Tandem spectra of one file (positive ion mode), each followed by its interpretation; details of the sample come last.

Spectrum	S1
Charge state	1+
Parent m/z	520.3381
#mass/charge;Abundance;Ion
104.107;420;C5H14NO+
125.000;14;
184.073;1000;C5H15NO4P+
227.200;13;
258.110;22;
337.273;25;
363.171;30;
419.234;11;
502.328;84;C26H49NO6P+ (H2O lost)
520.337;155;precursor
//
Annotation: Fragments are those of a lysophosphatidylcholine. Mass fits LPC 18:2, C26H50NO7P, as [M+H]+. Observed at 1017 s.

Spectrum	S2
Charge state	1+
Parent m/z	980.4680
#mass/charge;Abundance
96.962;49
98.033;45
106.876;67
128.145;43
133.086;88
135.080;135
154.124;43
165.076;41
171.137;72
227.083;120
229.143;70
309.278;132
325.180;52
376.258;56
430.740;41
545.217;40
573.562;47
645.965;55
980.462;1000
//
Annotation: Unassigned. Observed at 1108 s.

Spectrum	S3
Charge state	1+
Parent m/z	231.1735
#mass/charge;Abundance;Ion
107.049;15;C7H7O+ (C9H16 lost)
109.065;12;C7H9O+ (C9H14 lost)
109.101;72;C8H13+ (C8H10O lost)
121.065;8;
133.064;31;C9H9O+ (C7H14 lost)
135.080;140;C9H11O+ (C7H12 lost)
147.080;66;C10H11O+ (C6H12 lost)
149.059;12;
149.096;61;C10H13O+ (C6H10 lost)
161.096;91;C11H13O+ (C5H10 lost)
161.132;8;
173.096;9;
175.016;9;
175.075;17;
175.111;271;C12H15O+ (C4H8 lost)
189.090;13;
189.127;104;C13H17O+ (C3H6 lost)
203.070;8;
203.106;32;
203.142;96;C14H19O+ (C2H4 lost)
213.126;11;
231.174;1000;precursor
//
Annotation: Ion formula C16H23O+; adduct and structure open. Estimated probability 0.99. Observed at 563 s.

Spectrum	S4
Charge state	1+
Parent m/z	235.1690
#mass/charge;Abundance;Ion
97.101;147;C7H13+ (C8H10O2 lost)
111.117;40;C8H15+ (C7H8O2 lost)
123.044;135;C7H7O2+ (C8H16 lost)
123.080;33;C8H11O+ (C7H12O lost)
133.101;54;C10H13+ (C5H10O2 lost)
135.080;33;C9H11O+ (C6H12O lost)
137.059;145;C8H9O2+ (C7H14 lost)
137.096;32;C9H13O+ (C6H10O lost)
139.075;40;C8H11O2+ (C7H12 lost)
147.080;52;C10H11O+ (C5H12O lost)
149.059;62;C9H9O2+ (C6H14 lost)
151.075;326;C9H11O2+ (C6H12 lost)
161.096;140;C11H13O+ (C4H10O lost)
165.091;427;C10H13O2+ (C5H10 lost)
175.111;94;C12H15O+ (C3H8O lost)
177.091;39;C11H13O2+ (C4H10 lost)
179.106;247;C11H15O2+ (C4H8 lost)
189.163;69;C14H21+ (CH2O2 lost)
193.122;111;C12H17O2+ (C3H6 lost)
207.174;106;C14H23O+ (CO lost)
217.158;126;C15H21O+ (H2O lost)
235.169;1000;precursor
//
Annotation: Ion formula C15H23O2+; adduct and structure open. Estimated probability 1.00. Observed at 765 s.

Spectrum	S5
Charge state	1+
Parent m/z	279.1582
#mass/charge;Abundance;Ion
95.085;291;C7H11+ (C9H12O4 lost)
97.101;113;C7H13+ (C9H10O4 lost)
107.085;114;C8H11+ (C8H12O4 lost)
109.101;595;C8H13+ (C8H10O4 lost)
110.104;202;
111.117;124;C8H15+ (C8H8O4 lost)
121.101;204;C9H13+ (C7H10O4 lost)
123.080;114;C8H11O+ (C8H12O3 lost)
123.116;433;C9H15+ (C7H8O4 lost)
124.120;147;
127.111;605;C8H15O+ (C8H8O3 lost)
128.115;274;
135.116;149;C10H15+ (C6H8O4 lost)
137.096;119;C9H13O+ (C7H10O3 lost)
137.132;151;C10H17+ (C6H6O4 lost)
141.127;478;C9H17O+ (C7H6O3 lost)
142.130;244;
149.023;1000;C8H5O3+ (C8H18O lost)
149.133;133;C11H17+ (C5H6O4 lost)
151.147;120;C11H19+ (C5H4O4 lost)
153.091;112;C9H13O2+ (C7H10O2 lost)
261.222;293;
//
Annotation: C16H23O4+; most likely C16H22O4 as [M+H]+. No structure assigned. Likely class: Benzene and substituted derivatives. Estimated probability 1.00. Observed at 1036 s.
Ranked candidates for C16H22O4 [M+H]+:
- Dibutyl phthalate, CCCCOC(=O)c1ccccc1C(=O)OCCCC 0.15
- MEHP, CCCCC(CC)COC(=O)c1ccccc1C(=O)O 0.04
- Octyl hydrogen phthalate, CCCCCCCCOC(=O)c1ccccc1C(=O)O 0.03
- other 0.78

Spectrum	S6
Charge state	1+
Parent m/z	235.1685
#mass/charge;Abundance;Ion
95.085;19;C7H11+ (C8H12O2 lost)
97.101;79;C7H13+ (C8H10O2 lost)
109.101;17;C8H13+ (C7H10O2 lost)
111.117;17;C8H15+ (C7H8O2 lost)
118.122;25;
123.044;64;C7H7O2+ (C8H16 lost)
123.116;16;C9H15+ (C6H8O2 lost)
133.101;25;C10H13+ (C5H10O2 lost)
135.080;24;C9H11O+ (C6H12O lost)
137.059;79;C8H9O2+ (C7H14 lost)
139.075;21;C8H11O2+ (C7H12 lost)
147.080;43;C10H11O+ (C5H12O lost)
151.075;198;C9H11O2+ (C6H12 lost)
161.096;64;C11H13O+ (C4H10O lost)
165.091;311;C10H13O2+ (C5H10 lost)
175.111;42;C12H15O+ (C3H8O lost)
179.106;127;C11H15O2+ (C4H8 lost)
189.163;33;C14H21+ (CH2O2 lost)
193.122;64;C12H17O2+ (C3H6 lost)
207.174;50;C14H23O+ (CO lost)
217.158;92;C15H21O+ (H2O lost)
235.168;1000;precursor
//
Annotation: C15H23O2+; most likely C15H22O2 as [M+H]+. No structure assigned. Estimated probability 0.94. Observed at 911 s.

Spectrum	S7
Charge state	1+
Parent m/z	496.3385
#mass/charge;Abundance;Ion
104.107;462;C5H14NO+
117.054;42;C5H9O3+
124.999;12;
184.073;1000;C5H15NO4P+
258.109;25;
313.273;32;
478.328;99;C24H49NO6P+ (H2O lost)
496.338;207;precursor
//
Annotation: [M+H]+ of LPC 16:0, C24H50NO7P (rule-based lipid annotation). Observed at 1217 s.

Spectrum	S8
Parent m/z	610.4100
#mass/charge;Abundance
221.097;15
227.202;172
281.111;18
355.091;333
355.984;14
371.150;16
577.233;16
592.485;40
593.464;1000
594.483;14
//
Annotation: No annotation. Observed at 889 s.

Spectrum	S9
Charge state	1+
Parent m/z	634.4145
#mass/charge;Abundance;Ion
103.039;1000;C4H7O3+
121.065;119;C8H9O+
131.070;14;
133.086;89;C6H13O3+
147.065;113;C6H11O4+
147.080;64;C10H11O+
149.096;22;
163.112;13;
165.091;144;C10H13O2+
167.106;14;
177.112;17;
191.092;34;
209.117;54;C12H17O3+
211.132;12;
233.189;211;C16H25O+
235.117;68;C10H19O6+
247.205;20;
259.205;27;
277.216;357;C18H29O2+
291.231;19;
321.241;29;
634.414;50;precursor
//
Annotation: C32H60NO11+; most likely C32H56O11 as [M+NH4]+. No structure assigned. Estimated probability 0.92. Observed at 905 s.
Ranked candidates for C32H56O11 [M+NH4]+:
- CC(C)(C)CC(C)(C)c1ccc(OCCOCCOCCOCCOCCOCCOCCOCCOCC(=O)O)cc1 (in silico) 0.16
- CCCCCCCCc1ccc(OCCOCCOCCOCCOCCOCCOCCOCCOCC(=O)O)cc1 0.07
- CCCCCCCCc1ccccc1OCCOCCOCCOCCOCCOCCOCCOCCOCC(=O)O 0.04
- other 0.73

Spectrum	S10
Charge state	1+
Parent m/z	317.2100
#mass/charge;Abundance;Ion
109.101;10;C8H13+
135.080;131;C9H11O+ (C11H18O2 lost)
149.059;24;C9H9O2+ (C11H20O lost)
149.096;24;C10H13O+ (C10H16O2 lost)
163.075;29;C10H11O2+ (C10H18O lost)
163.111;8;
173.096;10;C12H13O+ (C8H16O2 lost)
175.111;16;C12H15O+ (C8H14O2 lost)
177.091;18;C11H13O2+ (C9H16O lost)
187.111;16;C13H15O+ (C7H14O2 lost)
191.106;229;C12H15O2+ (C8H14O lost)
201.127;9;
215.106;12;C14H15O2+ (C6H14O lost)
215.142;12;C15H19O+ (C5H10O2 lost)
233.117;18;C14H17O3+ (C6H12 lost)
243.174;8;
261.184;11;C17H25O2+ (C3H4O lost)
271.205;10;C19H27O+ (CH2O2 lost)
289.180;13;C18H25O3+ (C2H4 lost)
289.216;20;C19H29O2+ (CO lost)
299.200;10;C20H27O2+ (H2O lost)
317.211;1000;precursor
//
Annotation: Ion formula C20H29O3+; adduct and structure open. Estimated probability 0.99. Observed at 1189 s.

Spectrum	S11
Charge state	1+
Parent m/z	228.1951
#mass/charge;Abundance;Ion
93.070;100;C7H9+ (C6H17NO2 lost)
95.085;1000;C7H11+ (C6H15NO2 lost)
97.065;68;C6H9O+ (C7H17NO lost)
97.101;240;C7H13+ (C6H13NO2 lost)
105.070;55;C8H9+ (C5H17NO2 lost)
107.085;77;C8H11+ (C5H15NO2 lost)
109.101;785;C8H13+ (C5H13NO2 lost)
111.080;77;C7H11O+ (C6H15NO lost)
119.085;169;C9H11+ (C4H15NO2 lost)
121.101;76;C9H13+ (C4H13NO2 lost)
123.080;59;C8H11O+ (C5H15NO lost)
123.117;157;C9H15+ (C4H11NO2 lost)
133.101;214;C10H13+ (C3H13NO2 lost)
137.096;92;
147.116;116;C11H15+ (C2H11NO2 lost)
149.132;84;C11H17+ (C2H9NO2 lost)
151.148;106;C11H19+ (C2H7NO2 lost)
175.148;636;C13H19+ (2 H2O + NH3 lost)
193.158;218;C13H21O+ (H2O + NH3 lost)
210.185;918;C13H24NO+ (H2O lost)
211.169;73;C13H23O2+ (NH3 lost)
228.194;222;precursor
//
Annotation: Ion formula C13H26NO2+; adduct and structure open. Likely class: Fatty Acyls. Estimated probability 1.00. Observed at 1249 s.

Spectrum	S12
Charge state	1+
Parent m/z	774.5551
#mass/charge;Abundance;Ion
133.086;118;C6H13O3+
177.112;23;
184.073;13;
255.231;1000;C16H31O2+
299.257;10;
//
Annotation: C38H80NO14+; most likely C38H76O14 as [M+NH4]+. No structure assigned. Estimated probability 0.96. Observed at 1123 s.
Ranked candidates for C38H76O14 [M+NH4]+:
- CCCCCCCCCCCCCC(=O)OCCOCCOCCOCCOCCOCCOCCOCCOCCOCCOCCOCCO 0.54
- other 0.46

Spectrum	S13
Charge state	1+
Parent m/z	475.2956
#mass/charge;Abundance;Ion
103.039;16;
109.101;11;
121.101;12;
123.079;11;
123.116;17;
251.045;48;C12H12O4P+
307.108;392;C16H20O4P+ (C12H24 lost)
362.233;17;
363.171;1000;C20H28O4P+ (C8H16 lost)
401.233;10;
419.233;117;C24H36O4P+ (C4H8 lost)
457.370;16;
//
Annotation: C28H44O4P+; most likely C28H43O4P as [M+H]+. No structure assigned. Likely class: Organic phosphoric acids and derivatives. Estimated probability 0.98. Observed at 1185 s.
Ranked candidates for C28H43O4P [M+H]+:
- bis(2,4-ditert-butylphenyl) hydrogen phosphate, CC(C)(C)c1ccc(OP(=O)(O)Oc2ccc(C(C)(C)C)cc2C(C)(C)C)c(C(C)(C)C)c1 0.56
- other 0.44

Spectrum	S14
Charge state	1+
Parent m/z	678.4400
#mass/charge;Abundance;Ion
103.039;1000;C4H7O3+
121.065;95;C8H9O+
131.070;17;
133.086;73;C6H13O3+
147.065;116;C6H11O4+
147.080;70;C10H11O+
149.096;23;
163.111;14;
165.091;117;C10H13O2+
167.106;14;
177.112;15;
191.092;31;
209.117;43;C12H17O3+
211.132;14;
233.190;212;C16H25O+
235.117;70;C10H19O6+
247.205;10;
259.205;26;
277.216;341;C18H29O2+
321.241;25;
678.442;35;precursor
//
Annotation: C34H64NO12+; most likely C34H60O12 as [M+NH4]+. No structure assigned. Estimated probability 0.99. Observed at 890 s.
Ranked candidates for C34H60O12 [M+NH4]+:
- CC(C)(C)CC(C)(C)c1ccc(OCCOCCOCCOCCOCCOCCOCCOCCOCCOCC(=O)O)cc1 (in silico) 0.14
- CCCCCCCCc1ccc(OCCOCCOCCOCCOCCOCCOCCOCCOCCOCC(=O)O)cc1 0.14
- other 0.72

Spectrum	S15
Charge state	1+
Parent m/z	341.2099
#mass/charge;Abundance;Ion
107.049;141;C7H7O+
135.044;29;
135.080;804;C9H11O+
138.127;65;
149.059;94;C9H9O2+ (C13H20O lost)
149.096;107;C10H13O+ (C12H16O2 lost)
151.075;335;C9H11O2+ (C13H18O lost)
161.096;45;C11H13O+ (C11H16O2 lost)
163.075;65;C10H11O2+ (C12H18O lost)
163.111;1000;C11H15O+ (C11H14O2 lost)
173.096;42;C12H13O+ (C10H16O2 lost)
175.111;73;C12H15O+ (C10H14O2 lost)
177.090;30;
179.106;58;C11H15O2+ (C11H14O lost)
191.106;43;C12H15O2+ (C10H14O lost)
191.142;54;C13H19O+ (C9H10O2 lost)
201.127;123;C14H17O+ (C8H12O2 lost)
209.078;21;
219.137;547;C14H19O2+ (C8H10O lost)
323.200;35;
324.985;30;
341.213;140;precursor
//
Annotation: Ion formula C22H29O3+; adduct and structure open. Estimated probability 1.00. Observed at 1051 s.

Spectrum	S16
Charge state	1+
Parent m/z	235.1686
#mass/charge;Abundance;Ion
95.085;48;C7H11+ (C8H12O2 lost)
97.101;158;C7H13+ (C8H10O2 lost)
109.101;59;C8H13+ (C7H10O2 lost)
118.122;97;
123.044;178;C7H7O2+ (C8H16 lost)
123.080;47;C8H11O+ (C7H12O lost)
123.116;57;C9H15+ (C6H8O2 lost)
133.101;65;C10H13+ (C5H10O2 lost)
137.059;181;C8H9O2+ (C7H14 lost)
137.096;54;C9H13O+ (C6H10O lost)
139.075;56;C8H11O2+ (C7H12 lost)
147.080;54;C10H11O+ (C5H12O lost)
151.075;339;C9H11O2+ (C6H12 lost)
161.096;125;C11H13O+ (C4H10O lost)
165.091;473;C10H13O2+ (C5H10 lost)
175.111;79;C12H15O+ (C3H8O lost)
179.106;300;C11H15O2+ (C4H8 lost)
189.163;77;C14H21+ (CH2O2 lost)
193.122;124;C12H17O2+ (C3H6 lost)
207.174;98;C14H23O+ (CO lost)
217.158;126;C15H21O+ (H2O lost)
235.169;1000;precursor
//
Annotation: C15H23O2+; most likely C15H22O2 as [M+H]+. No structure assigned. Estimated probability 0.94. Observed at 1116 s.

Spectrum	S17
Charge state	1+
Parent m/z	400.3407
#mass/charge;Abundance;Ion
95.085;32;
97.101;16;
101.059;7;
109.101;34;
111.117;7;
123.116;26;
137.059;6;
137.132;8;
143.009;6;
144.101;117;C7H14NO2+
149.059;6;
151.147;6;
199.073;8;
213.056;7;
221.225;6;C16H29+ (C7H17NO4 lost)
239.236;84;C16H31O+ (C7H15NO3 lost)
257.246;22;C16H33O2+ (C7H13NO2 lost)
297.299;6;
311.294;49;
341.268;283;C20H37O4+ (C3H9N lost)
371.290;6;
400.341;1000;precursor
//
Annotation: Tentative: CAR 16:0 (C23H46NO4, [M]+). Branching and the place of the chain on the backbone are not determined. Class: acylcarnitine. Observed at 1158 s.

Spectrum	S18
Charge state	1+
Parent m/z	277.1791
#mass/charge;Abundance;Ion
109.101;28;
127.111;16;
137.059;47;C8H9O2+ (C9H16O lost)
149.059;16;
151.112;11;
155.106;20;
163.075;11;
165.054;259;C9H9O3+ (C8H16 lost)
165.091;11;
175.111;27;
179.106;13;
191.106;14;
193.122;92;C12H17O2+ (C5H8O lost)
203.106;11;
221.117;1000;C13H17O3+ (C4H8 lost)
249.184;12;
259.169;11;
277.179;447;precursor
//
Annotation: Ion formula C17H25O3+; adduct and structure open. Estimated probability 1.00. Observed at 605 s.

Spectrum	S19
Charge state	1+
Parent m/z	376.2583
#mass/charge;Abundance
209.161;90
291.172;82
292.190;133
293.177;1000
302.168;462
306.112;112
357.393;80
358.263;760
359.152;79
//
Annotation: No annotation. Observed at 608 s.

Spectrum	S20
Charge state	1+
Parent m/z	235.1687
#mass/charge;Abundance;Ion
97.101;149;C7H13+ (C8H10O2 lost)
109.101;30;C8H13+ (C7H10O2 lost)
121.101;26;C9H13+ (C6H10O2 lost)
123.044;95;C7H7O2+ (C8H16 lost)
123.117;33;C9H15+ (C6H8O2 lost)
133.101;29;C10H13+ (C5H10O2 lost)
135.080;30;C9H11O+ (C6H12O lost)
137.059;73;C8H9O2+ (C7H14 lost)
137.096;33;C9H13O+ (C6H10O lost)
151.075;108;C9H11O2+ (C6H12 lost)
151.111;30;C10H15O+ (C5H8O lost)
161.096;63;C11H13O+ (C4H10O lost)
165.091;404;C10H13O2+ (C5H10 lost)
175.111;37;C12H15O+ (C3H8O lost)
179.106;102;C11H15O2+ (C4H8 lost)
179.143;33;C12H19O+ (C3H4O lost)
189.163;55;C14H21+ (CH2O2 lost)
193.122;61;C12H17O2+ (C3H6 lost)
207.174;63;C14H23O+ (CO lost)
217.158;98;C15H21O+ (H2O lost)
217.195;71;
235.169;1000;precursor
//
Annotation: C15H23O2+; most likely C15H22O2 as [M+H]+. No structure assigned. Estimated probability 0.94. Observed at 701 s.

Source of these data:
Organism or sample type: Homo sapiens
Mass spectrometer: LTQ Orbitrap Velos
Method: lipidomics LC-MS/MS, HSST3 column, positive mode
Treatment: mock infection (control)
Material: primary lung fibroblasts
Time: 0 h
Dataset: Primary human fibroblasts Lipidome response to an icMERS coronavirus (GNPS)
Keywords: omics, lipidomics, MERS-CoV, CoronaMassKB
